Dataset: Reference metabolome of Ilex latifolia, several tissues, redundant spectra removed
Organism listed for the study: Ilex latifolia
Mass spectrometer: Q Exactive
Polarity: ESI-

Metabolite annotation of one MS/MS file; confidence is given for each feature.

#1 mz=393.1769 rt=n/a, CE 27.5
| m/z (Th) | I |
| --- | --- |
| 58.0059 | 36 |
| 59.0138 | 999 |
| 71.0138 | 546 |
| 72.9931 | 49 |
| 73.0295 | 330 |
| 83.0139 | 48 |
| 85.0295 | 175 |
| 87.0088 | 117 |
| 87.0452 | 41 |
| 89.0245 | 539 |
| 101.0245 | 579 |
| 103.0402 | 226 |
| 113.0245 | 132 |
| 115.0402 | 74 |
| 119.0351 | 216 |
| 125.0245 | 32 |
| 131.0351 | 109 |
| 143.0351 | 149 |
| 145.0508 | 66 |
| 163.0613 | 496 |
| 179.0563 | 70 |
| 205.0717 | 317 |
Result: The ion is C17H29O10-. Confidence 1.00.
Annotated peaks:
- m/z 205.0717 C8H13O6-
- m/z 179.0563 C6H11O6-
- m/z 163.0613 C6H11O5-
- m/z 145.0508 C6H9O4-
- m/z 143.0351 C6H7O4-
- m/z 131.0351 C5H7O4-
- m/z 119.0351 C4H7O4-
- m/z 115.0402 C5H7O3-
- m/z 113.0245 C5H5O3-
- m/z 103.0402 C4H7O3-
- m/z 101.0245 C4H5O3-
- m/z 89.0245 C3H5O3-
- m/z 87.0452 C4H7O2-
- m/z 87.0088 C3H3O3-
- m/z 85.0295 C4H5O2-
- m/z 83.0139 C4H3O2-
- m/z 73.0295 C3H5O2-
- m/z 72.9931 C2HO3-
- m/z 71.0138 C3H3O2-
- m/z 59.0138 C2H3O2-

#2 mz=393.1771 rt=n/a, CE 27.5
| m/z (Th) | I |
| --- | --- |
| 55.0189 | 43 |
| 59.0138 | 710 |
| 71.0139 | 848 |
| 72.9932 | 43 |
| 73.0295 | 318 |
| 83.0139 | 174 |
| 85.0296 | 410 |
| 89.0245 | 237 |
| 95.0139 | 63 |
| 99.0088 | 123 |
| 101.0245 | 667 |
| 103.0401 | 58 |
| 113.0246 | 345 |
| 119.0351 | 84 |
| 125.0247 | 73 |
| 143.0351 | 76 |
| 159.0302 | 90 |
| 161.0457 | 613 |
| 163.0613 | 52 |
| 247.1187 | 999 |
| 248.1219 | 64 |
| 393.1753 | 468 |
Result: The ion is C17H29O10-. Confidence 1.00.
Annotated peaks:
- m/z 393.1753 C17H29O10- precursor
- m/z 247.1187 C11H19O6-
- m/z 163.0613 C6H11O5-
- m/z 161.0457 C6H9O5-
- m/z 159.0302 C6H7O5-
- m/z 143.0351 C6H7O4-
- m/z 125.0247 C6H5O3-
- m/z 119.0351 C4H7O4-
- m/z 113.0246 C5H5O3-
- m/z 103.0401 C4H7O3-
- m/z 101.0245 C4H5O3-
- m/z 99.0088 C4H3O3-
- m/z 95.0139 C5H3O2-
- m/z 89.0245 C3H5O3-
- m/z 85.0296 C4H5O2-
- m/z 83.0139 C4H3O2-
- m/z 73.0295 C3H5O2-
- m/z 72.9932 C2HO3-
- m/z 71.0139 C3H3O2-
- m/z 59.0138 C2H3O2-
- m/z 55.0189 C3H3O-

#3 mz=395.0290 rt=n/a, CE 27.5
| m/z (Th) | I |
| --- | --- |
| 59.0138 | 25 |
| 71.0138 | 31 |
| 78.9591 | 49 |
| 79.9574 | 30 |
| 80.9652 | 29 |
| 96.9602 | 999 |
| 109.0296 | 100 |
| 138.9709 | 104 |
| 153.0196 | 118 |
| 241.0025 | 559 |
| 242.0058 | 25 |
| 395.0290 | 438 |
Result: Likely formula C13H16O12S ([M-H]-, ion C13H15O12S-). Confidence 0.99.
Possible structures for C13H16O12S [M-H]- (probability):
- 11% O=C(O)c1cc(OC2OC(COS(=O)(=O)O)C(O)C(O)C2O)ccc1O (in silico)
- 89% none of these
Annotated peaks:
- m/z 395.0290 C13H15O12S- precursor
- m/z 241.0025 C6H9O8S-
- m/z 153.0196 C7H5O4-
- m/z 138.9709 C2H3O5S-
- m/z 109.0296 C6H5O2-
- m/z 96.9602 HO4S-

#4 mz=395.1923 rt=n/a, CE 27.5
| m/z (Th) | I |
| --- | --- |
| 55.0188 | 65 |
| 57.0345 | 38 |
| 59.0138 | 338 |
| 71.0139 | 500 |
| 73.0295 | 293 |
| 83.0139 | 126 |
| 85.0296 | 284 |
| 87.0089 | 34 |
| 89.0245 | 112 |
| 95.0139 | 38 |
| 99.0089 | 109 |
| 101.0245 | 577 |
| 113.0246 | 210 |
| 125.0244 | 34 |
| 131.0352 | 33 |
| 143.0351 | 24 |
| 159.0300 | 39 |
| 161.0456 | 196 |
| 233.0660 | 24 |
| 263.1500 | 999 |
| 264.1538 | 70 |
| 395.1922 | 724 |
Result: The ion is C17H31O10-. Class: Fatty Acyls. Confidence 1.00.
Annotated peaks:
- m/z 395.1922 C17H31O10- precursor
- m/z 263.1500 C12H23O6-
- m/z 161.0456 C6H9O5-
- m/z 113.0246 C5H5O3-
- m/z 101.0245 C4H5O3-
- m/z 99.0089 C4H3O3-
- m/z 89.0245 C3H5O3-
- m/z 85.0296 C4H5O2-
- m/z 83.0139 C4H3O2-
- m/z 73.0295 C3H5O2-
- m/z 71.0139 C3H3O2-
- m/z 59.0138 C2H3O2-
- m/z 55.0188 C3H3O-

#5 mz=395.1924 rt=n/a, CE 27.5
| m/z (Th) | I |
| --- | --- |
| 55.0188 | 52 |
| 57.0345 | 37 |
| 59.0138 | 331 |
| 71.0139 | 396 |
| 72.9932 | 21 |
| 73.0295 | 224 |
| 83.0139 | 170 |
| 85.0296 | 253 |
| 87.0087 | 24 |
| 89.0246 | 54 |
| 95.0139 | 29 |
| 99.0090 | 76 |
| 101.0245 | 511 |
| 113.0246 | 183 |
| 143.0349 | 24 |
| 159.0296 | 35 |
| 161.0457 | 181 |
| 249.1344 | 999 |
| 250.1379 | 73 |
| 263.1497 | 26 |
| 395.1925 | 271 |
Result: The ion is C17H31O10-. Confidence 1.00.
Annotated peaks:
- m/z 395.1925 C17H31O10- precursor
- m/z 249.1344 C11H21O6-
- m/z 161.0457 C6H9O5-
- m/z 113.0246 C5H5O3-
- m/z 101.0245 C4H5O3-
- m/z 99.0090 C4H3O3-
- m/z 89.0246 C3H5O3-
- m/z 85.0296 C4H5O2-
- m/z 83.0139 C4H3O2-
- m/z 73.0295 C3H5O2-
- m/z 71.0139 C3H3O2-
- m/z 59.0138 C2H3O2-
- m/z 55.0188 C3H3O-

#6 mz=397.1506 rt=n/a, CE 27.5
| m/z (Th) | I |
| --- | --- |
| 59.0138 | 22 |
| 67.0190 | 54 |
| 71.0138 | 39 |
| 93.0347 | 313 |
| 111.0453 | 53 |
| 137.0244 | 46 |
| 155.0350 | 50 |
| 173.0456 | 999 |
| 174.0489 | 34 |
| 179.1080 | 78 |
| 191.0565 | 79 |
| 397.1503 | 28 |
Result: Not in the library, but it fragments like 4-Feruloylquinic acid (COc1cc(C=CC(=O)OC2C(O)CC(O)(C(=O)O)CC2O)ccc1O) offset by +30.0470 = +C2H6. Likely C19H26O9, observed as [M-H]-. The formula is firmer than the structure.
Annotated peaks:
- m/z 397.1503 C19H25O9- precursor
- m/z 191.0565 C7H11O6-
- m/z 179.1080 C11H15O2-
- m/z 173.0456 C7H9O5-
- m/z 155.0350 C7H7O4-
- m/z 137.0244 C7H5O3-
- m/z 111.0453 C6H7O2-
- m/z 93.0347 C6H5O-
- m/z 71.0138 C3H3O2-
- m/z 67.0190 C4H3O-
- m/z 59.0138 C2H3O2-

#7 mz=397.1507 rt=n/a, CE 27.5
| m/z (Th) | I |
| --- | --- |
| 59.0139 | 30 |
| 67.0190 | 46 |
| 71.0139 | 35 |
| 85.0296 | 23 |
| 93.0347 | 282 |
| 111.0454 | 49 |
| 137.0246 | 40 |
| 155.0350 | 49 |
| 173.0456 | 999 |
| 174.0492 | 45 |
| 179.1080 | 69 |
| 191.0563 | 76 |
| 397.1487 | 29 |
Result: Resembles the [M-H]- spectrum of 4-Feruloylquinic acid (COc1cc(C=CC(=O)OC2C(O)CC(O)(C(=O)O)CC2O)ccc1O, m/z 367.1035); the precursor differs by +C2H6. Likely C19H26O9, observed as [M-H]-. The scaffold is a hypothesis.
Annotated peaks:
- m/z 397.1487 C19H25O9- precursor
- m/z 191.0563 C7H11O6-
- m/z 179.1080 C11H15O2-
- m/z 173.0456 C7H9O5-
- m/z 155.0350 C7H7O4-
- m/z 137.0246 C7H5O3-
- m/z 111.0454 C6H7O2-
- m/z 93.0347 C6H5O-
- m/z 85.0296 C4H5O2-
- m/z 71.0139 C3H3O2-
- m/z 67.0190 C4H3O-
- m/z 59.0139 C2H3O2-

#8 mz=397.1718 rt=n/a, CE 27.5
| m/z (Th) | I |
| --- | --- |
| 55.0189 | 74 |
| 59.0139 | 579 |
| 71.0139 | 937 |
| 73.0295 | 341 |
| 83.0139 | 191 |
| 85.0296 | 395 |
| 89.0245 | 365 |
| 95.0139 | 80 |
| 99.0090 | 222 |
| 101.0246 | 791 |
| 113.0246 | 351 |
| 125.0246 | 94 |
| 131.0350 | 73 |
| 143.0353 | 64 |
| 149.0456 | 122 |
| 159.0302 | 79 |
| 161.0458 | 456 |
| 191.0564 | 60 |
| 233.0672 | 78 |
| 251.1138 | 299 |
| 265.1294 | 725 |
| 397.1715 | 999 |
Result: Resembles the [M-H]- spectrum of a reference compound (CCCOC1OC(CO)C(O)C(O)C1OC1OCC(O)C(O)C1O, m/z 353.1453); the precursor differs by +C2H4O. Formula C16H30O11, [M-H]-. Treat the relationship as a lead only.
Annotated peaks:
- m/z 397.1715 C16H29O11- precursor
- m/z 265.1294 C11H21O7-
- m/z 191.0564 C7H11O6-
- m/z 161.0458 C6H9O5-
- m/z 159.0302 C6H7O5-
- m/z 143.0353 C6H7O4-
- m/z 131.0350 C5H7O4-
- m/z 125.0246 C6H5O3-
- m/z 113.0246 C5H5O3-
- m/z 101.0246 C4H5O3-
- m/z 99.0090 C4H3O3-
- m/z 95.0139 C5H3O2-
- m/z 89.0245 C3H5O3-
- m/z 85.0296 C4H5O2-
- m/z 83.0139 C4H3O2-
- m/z 73.0295 C3H5O2-
- m/z 71.0139 C3H3O2-
- m/z 59.0139 C2H3O2-
- m/z 55.0189 C3H3O-

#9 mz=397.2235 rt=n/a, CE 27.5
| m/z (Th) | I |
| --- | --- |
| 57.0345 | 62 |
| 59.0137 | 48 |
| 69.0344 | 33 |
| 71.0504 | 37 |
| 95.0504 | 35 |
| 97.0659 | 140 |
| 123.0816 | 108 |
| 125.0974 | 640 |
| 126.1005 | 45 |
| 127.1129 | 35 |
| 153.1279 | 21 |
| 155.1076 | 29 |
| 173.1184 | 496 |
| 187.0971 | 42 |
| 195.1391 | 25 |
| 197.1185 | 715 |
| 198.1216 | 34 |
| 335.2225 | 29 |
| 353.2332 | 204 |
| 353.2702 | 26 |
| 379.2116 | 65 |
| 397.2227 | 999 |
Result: Likely formula C21H34O7 ([M-H]-, ion C21H33O7-). Confidence 0.98.
Annotated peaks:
- m/z 397.2227 C21H33O7- precursor
- m/z 353.2332 C20H33O5-
- m/z 335.2225 C20H31O4-
- m/z 197.1185 C11H17O3-
- m/z 187.0971 C9H15O4-
- m/z 173.1184 C9H17O3-
- m/z 155.1076 C9H15O2-
- m/z 127.1129 C8H15O-
- m/z 125.0974 C8H13O-
- m/z 123.0816 C8H11O-
- m/z 97.0659 C6H9O-
- m/z 95.0504 C6H7O-
- m/z 71.0504 C4H7O-
- m/z 69.0344 C4H5O-
- m/z 59.0137 C2H3O2-
- m/z 57.0345 C3H5O-

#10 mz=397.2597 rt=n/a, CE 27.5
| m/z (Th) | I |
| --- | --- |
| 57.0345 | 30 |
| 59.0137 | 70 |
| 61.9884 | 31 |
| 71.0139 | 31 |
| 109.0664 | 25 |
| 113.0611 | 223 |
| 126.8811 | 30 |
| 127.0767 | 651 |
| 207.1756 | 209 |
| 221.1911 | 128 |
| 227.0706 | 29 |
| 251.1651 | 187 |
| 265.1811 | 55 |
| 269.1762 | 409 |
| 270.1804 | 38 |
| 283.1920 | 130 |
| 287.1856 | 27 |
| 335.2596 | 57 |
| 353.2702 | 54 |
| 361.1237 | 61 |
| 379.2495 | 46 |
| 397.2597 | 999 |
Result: The ion is C22H37O6-. Confidence 0.99.
Annotated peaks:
- m/z 397.2597 C22H37O6- precursor
- m/z 379.2495 C22H35O5-
- m/z 353.2702 C21H37O4-
- m/z 335.2596 C21H35O3-
- m/z 283.1920 C16H27O4-
- m/z 269.1762 C15H25O4-
- m/z 265.1811 C16H25O3-
- m/z 251.1651 C15H23O3-
- m/z 221.1911 C15H25O-
- m/z 207.1756 C14H23O-
- m/z 127.0767 C7H11O2-
- m/z 113.0611 C6H9O2-
- m/z 71.0139 C3H3O2-
- m/z 59.0137 C2H3O2-
- m/z 57.0345 C3H5O-

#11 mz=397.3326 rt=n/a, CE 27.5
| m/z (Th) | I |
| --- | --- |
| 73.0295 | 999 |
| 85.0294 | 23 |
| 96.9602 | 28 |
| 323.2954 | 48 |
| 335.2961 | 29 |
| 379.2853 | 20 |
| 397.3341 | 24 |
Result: Likely formula C24H46O4 ([M-H]-, ion C24H45O4-). Confidence 0.99.
Annotated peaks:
- m/z 397.3341 C24H45O4- precursor
- m/z 323.2954 C21H39O2-
- m/z 73.0295 C3H5O2-

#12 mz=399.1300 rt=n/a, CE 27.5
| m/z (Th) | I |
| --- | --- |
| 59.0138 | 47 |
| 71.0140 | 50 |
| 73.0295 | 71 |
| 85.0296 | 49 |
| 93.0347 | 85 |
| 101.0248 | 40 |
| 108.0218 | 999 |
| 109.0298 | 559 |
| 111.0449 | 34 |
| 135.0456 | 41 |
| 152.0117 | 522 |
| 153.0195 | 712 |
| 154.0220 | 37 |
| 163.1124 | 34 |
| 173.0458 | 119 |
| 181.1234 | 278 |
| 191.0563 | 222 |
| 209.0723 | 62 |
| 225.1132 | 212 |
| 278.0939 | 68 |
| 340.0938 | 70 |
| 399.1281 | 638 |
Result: Likely formula C18H24O10 ([M-H]-, ion C18H23O10-). Confidence 0.72.
Possible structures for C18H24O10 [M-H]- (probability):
- 20% CC(C)CC(=O)OCC1OC(Oc2cc(C(=O)O)ccc2O)C(O)C(O)C1O
- 80% none of these
Annotated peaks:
- m/z 399.1281 C18H23O10- precursor
- m/z 225.1132 C12H17O4-
- m/z 191.0563 C7H11O6-
- m/z 181.1234 C11H17O2-
- m/z 173.0458 C7H9O5-
- m/z 153.0195 C7H5O4-
- m/z 152.0117 C7H4O4-•
- m/z 135.0456 C8H7O2-
- m/z 109.0298 C6H5O2-
- m/z 108.0218 C6H4O2-•
- m/z 101.0248 C4H5O3-
- m/z 93.0347 C6H5O-
- m/z 85.0296 C4H5O2-
- m/z 73.0295 C3H5O2-
- m/z 71.0140 C3H3O2-
- m/z 59.0138 C2H3O2-
